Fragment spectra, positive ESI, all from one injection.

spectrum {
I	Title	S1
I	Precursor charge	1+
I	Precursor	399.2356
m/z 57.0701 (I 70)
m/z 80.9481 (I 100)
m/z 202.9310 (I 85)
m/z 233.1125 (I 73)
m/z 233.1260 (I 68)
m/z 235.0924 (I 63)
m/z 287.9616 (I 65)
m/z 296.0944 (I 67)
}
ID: Unassigned. tR 9.6 min. Energy setting: 35.

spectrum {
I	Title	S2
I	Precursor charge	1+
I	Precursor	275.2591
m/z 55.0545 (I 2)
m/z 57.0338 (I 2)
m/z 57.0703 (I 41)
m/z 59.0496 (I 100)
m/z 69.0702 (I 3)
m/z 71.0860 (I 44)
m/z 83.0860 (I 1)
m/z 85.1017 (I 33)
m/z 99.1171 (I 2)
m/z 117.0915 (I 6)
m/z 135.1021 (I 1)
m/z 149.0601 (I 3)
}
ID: C16H35O3+; most likely C16H34O3 as [M+H]+. No structure assigned. tR 9.6 min. Energy setting: 35.
Structure candidates for C16H34O3 [M+H]+, most likely first: 1-(1-decoxypropan-2-yloxy)propan-2-ol, CCCCCCCCCCOCC(C)OCC(C)O (11%) | CC(C)CCCC(C)CCOCC(C)OCC(C)O (in silico) (8%) | not listed (81%)
Peak formulas, by exact mass: 117.0915 C6H13O2+ | 85.1017 C6H13+ | 71.0860 C5H11+ | 59.0496 C3H7O+ | 57.0703 C4H9+

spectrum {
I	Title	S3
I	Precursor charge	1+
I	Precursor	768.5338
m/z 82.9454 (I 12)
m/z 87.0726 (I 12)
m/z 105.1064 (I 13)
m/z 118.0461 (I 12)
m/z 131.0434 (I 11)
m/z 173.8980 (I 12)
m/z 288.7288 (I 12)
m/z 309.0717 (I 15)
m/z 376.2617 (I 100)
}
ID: Unknown. tR 9.6 min. Energy setting: 35.

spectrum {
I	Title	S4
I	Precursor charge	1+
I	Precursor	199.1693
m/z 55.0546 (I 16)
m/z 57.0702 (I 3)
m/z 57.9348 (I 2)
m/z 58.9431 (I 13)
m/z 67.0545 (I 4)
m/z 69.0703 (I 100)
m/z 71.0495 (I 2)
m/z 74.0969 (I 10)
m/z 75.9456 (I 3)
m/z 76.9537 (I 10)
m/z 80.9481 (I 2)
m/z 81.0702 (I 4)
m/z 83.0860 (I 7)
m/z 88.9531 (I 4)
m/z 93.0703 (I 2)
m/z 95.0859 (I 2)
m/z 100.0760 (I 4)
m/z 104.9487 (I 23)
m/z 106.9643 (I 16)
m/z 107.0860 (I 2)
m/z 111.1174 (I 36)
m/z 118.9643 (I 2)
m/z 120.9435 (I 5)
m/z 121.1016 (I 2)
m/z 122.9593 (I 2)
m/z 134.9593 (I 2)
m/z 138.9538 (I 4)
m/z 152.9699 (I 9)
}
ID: Composition C12H23O2+; not identified further. tR 9.6 min. Energy setting: 35.
Peak formulas, by exact mass: 111.1174 C8H15+ (loss of C4H8O2) | 83.0860 C6H11+ | 69.0703 C5H9+ | 55.0546 C4H7+

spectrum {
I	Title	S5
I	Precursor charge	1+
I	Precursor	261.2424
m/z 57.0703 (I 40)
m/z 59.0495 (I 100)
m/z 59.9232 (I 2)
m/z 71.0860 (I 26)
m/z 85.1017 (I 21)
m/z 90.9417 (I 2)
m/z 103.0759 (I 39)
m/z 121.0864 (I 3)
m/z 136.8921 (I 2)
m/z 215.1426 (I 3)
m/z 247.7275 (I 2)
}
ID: C15H33O3+; most likely C15H32O3 as [M+H]+. No structure assigned. Class: Organooxygen compounds. tR 9.6 min. Energy setting: 35.
Structure candidates for C15H32O3 [M+H]+, most likely first: 1-[2-(2-methoxyethoxy)ethoxy]decane, CCCCCCCCCCOCCOCCOC (45%) | not listed (55%)
Peak formulas, by exact mass: 103.0759 C5H11O2+ | 85.1017 C6H13+ | 71.0860 C5H11+ | 59.0495 C3H7O+ | 57.0703 C4H9+

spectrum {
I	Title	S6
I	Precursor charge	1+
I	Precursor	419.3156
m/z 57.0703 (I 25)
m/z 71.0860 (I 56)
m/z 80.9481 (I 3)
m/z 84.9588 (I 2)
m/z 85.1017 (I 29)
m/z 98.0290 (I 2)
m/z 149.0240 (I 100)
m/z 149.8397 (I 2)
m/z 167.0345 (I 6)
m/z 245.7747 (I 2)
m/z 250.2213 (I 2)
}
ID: Level 4: C26H42O4 | [M+H]+. tR 9.6 min. Energy setting: 35.
Peak formulas, by exact mass: 167.0345 C8H7O4+ | 149.0240 C8H5O3+ | 85.1017 C6H13+ | 71.0860 C5H11+ | 57.0703 C4H9+

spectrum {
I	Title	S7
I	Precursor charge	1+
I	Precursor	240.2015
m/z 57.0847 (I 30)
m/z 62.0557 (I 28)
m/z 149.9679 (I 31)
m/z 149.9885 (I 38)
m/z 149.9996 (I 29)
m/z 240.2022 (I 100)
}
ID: No annotation. tR 9.6 min. Energy setting: 35.

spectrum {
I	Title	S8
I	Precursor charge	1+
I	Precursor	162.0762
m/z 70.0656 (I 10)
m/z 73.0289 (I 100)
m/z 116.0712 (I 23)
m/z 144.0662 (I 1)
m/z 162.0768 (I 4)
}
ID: Composition C6H12NO4+; not identified further. tR 9.6 min. Energy setting: 35.
Peak formulas, by exact mass: 162.0768 precursor | 116.0712 C5H10NO2+ (loss of CH2O2) | 73.0289 C3H5O2+ (loss of C3H7NO2) | 70.0656 C4H8N+ (loss of C2H4O4)

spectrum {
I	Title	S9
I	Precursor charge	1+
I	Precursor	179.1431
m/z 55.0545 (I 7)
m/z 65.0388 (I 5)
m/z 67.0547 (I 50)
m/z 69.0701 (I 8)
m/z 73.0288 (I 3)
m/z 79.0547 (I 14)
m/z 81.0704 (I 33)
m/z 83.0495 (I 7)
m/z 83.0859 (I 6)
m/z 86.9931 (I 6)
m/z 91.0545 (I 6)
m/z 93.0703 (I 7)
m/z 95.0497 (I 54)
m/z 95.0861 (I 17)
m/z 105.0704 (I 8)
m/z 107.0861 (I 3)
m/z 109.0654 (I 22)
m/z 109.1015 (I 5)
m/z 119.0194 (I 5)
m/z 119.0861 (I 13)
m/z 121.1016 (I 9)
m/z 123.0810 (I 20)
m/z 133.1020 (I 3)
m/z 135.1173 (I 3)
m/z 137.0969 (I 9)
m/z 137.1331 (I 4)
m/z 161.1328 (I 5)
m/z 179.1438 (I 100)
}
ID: Composition C12H19O+; not identified further. tR 9.6 min. Energy setting: 35.
Peak formulas, by exact mass: 179.1438 precursor | 161.1328 C12H17+ (loss of H2O) | 137.1331 C10H17+ (loss of C2H2O) | 137.0969 C9H13O+ (loss of C3H6) | 135.1173 C10H15+ (loss of C2H4O) | 133.1020 C10H13+ (loss of C2H6O) | 123.0810 C8H11O+ (loss of C4H8) | 121.1016 C9H13+ (loss of C3H6O) | 119.0861 C9H11+ (loss of C3H8O) | 109.1015 C8H13+ (loss of C4H6O) | 109.0654 C7H9O+ (loss of C5H10) | 107.0861 C8H11+ (loss of C4H8O) | 105.0704 C8H9+ (loss of C4H10O) | 95.0861 C7H11+ (loss of C5H8O) | 95.0497 C6H7O+ (loss of C6H12) | 93.0703 C7H9+ (loss of C5H10O) | 91.0545 C7H7+ (loss of C5H12O) | 83.0859 C6H11+ (loss of C6H8O) | 83.0495 C5H7O+ (loss of C7H12) | 81.0704 C6H9+ (loss of C6H10O) | 79.0547 C6H7+ | 69.0701 C5H9+ | 67.0547 C5H7+ | 65.0388 C5H5+ | 55.0545 C4H7+

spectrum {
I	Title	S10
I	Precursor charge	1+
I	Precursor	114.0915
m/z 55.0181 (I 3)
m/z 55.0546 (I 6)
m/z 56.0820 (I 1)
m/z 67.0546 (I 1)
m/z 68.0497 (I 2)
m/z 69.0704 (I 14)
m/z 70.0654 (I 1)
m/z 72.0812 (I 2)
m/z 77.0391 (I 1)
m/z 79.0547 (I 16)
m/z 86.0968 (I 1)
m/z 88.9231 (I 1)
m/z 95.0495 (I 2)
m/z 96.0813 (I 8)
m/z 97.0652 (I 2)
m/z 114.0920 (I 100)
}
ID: Composition C6H12NO+; not identified further. tR 9.6 min. Energy setting: 35.
Peak formulas, by exact mass: 114.0920 precursor | 97.0652 C6H9O+ (loss of NH3) | 96.0813 C6H10N+ (loss of H2O) | 86.0968 C5H12N+ (loss of CO) | 79.0547 C6H7+ (loss of H2O + NH3) | 72.0812 C4H10N+ (loss of C2H2O) | 70.0654 C4H8N+ (loss of C2H4O) | 69.0704 C5H9+ (loss of CH3NO) | 68.0497 C4H6N+ (loss of C2H6O) | 67.0546 C5H7+ (loss of CH5NO) | 55.0546 C4H7+ (loss of C2H5NO) | 55.0181 C3H3O+ (loss of C3H9N)

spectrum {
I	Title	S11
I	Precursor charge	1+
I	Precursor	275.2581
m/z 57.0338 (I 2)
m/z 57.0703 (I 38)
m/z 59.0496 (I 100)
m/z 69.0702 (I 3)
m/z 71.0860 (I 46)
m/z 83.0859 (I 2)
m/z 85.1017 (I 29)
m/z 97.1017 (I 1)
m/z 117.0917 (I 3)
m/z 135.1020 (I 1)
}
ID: C16H35O3+; most likely C16H34O3 as [M+H]+. No structure assigned. tR 9.6 min. Energy setting: 35.
Structure candidates for C16H34O3 [M+H]+, most likely first: 1-(1-decoxypropan-2-yloxy)propan-2-ol, CCCCCCCCCCOCC(C)OCC(C)O (11%) | CC(C)CCCC(C)CCOCC(C)OCC(C)O (in silico) (8%) | not listed (81%)
Peak formulas, by exact mass: 85.1017 C6H13+ | 71.0860 C5H11+ | 59.0496 C3H7O+ | 57.0703 C4H9+

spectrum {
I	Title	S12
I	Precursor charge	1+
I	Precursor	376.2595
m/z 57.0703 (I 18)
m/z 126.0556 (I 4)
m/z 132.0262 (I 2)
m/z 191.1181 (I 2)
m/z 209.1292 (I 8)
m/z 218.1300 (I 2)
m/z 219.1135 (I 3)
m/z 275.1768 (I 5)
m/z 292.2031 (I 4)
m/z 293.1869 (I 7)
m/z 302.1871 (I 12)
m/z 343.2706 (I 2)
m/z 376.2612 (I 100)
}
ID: Composition C21H34N3O3+; not identified further. Class: Benzene and substituted derivatives. tR 9.6 min. Energy setting: 35.
Peak formulas, by exact mass: 376.2612 precursor | 302.1871 C17H24N3O2+ (loss of C4H10O) | 293.1869 C16H25N2O3+ (loss of C5H9N) | 292.2031 C16H26N3O2+ (loss of C5H8O) | 275.1768 C16H23N2O2+ | 219.1135 C12H15N2O2+ | 218.1300 C12H16N3O+ | 209.1292 C11H17N2O2+ | 191.1181 C11H15N2O+ | 126.0556 C6H8NO2+ | 57.0703 C4H9+

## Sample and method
Organism: Vibrio cholerae
Mass spectrometer: Thermo Fusion Orbitrap
This injection: method: rp pos; genotype: wild type; strain: N16961 background; material: bacterial cells; sample source: Bacterial origin
Title: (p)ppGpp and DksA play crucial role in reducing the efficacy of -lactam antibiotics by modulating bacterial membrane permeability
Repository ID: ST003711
